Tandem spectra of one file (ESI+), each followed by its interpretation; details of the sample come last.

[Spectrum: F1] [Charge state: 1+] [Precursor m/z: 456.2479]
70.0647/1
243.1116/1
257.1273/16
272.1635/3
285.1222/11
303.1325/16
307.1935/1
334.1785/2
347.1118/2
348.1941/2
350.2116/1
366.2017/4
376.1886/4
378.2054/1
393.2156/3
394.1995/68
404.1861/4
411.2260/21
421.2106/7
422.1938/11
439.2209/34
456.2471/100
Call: Ion formula C25H34N3O5+; adduct and structure open. (p = 0.97). Elutes at 423 s.

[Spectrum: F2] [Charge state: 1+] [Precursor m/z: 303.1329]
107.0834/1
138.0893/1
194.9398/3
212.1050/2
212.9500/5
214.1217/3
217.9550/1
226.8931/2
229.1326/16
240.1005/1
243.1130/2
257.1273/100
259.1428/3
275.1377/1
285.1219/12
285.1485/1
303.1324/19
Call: Ion formula C16H19N2O4+; adduct and structure open. (p = 1.00). Elutes at 422 s.

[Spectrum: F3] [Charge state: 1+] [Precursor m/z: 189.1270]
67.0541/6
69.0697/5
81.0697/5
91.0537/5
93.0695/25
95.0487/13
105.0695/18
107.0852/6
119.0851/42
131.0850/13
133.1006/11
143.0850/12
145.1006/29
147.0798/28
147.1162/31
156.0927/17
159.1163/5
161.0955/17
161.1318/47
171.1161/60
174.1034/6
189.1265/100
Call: Level 3: related to the [M+H-H2O]+ ion of 3-(2-methylpropyl)-3a,4,5,6-tetrahydro-2-benzofuran-1(3h)-one, CC(C)CC1OC(=O)C2=CCCCC21, with +C (+12.0000 Da). Ion formula C13H17O+. The scaffold is a hypothesis. Elutes at 406 s.

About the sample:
Source given for the study: environmental samples
Study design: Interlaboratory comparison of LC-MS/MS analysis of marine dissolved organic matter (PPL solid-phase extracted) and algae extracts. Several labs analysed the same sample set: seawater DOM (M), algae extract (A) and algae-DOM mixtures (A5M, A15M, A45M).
This injection: method: laboratory 16; material: algae extract; extract: PPL solid-phase extraction
Study: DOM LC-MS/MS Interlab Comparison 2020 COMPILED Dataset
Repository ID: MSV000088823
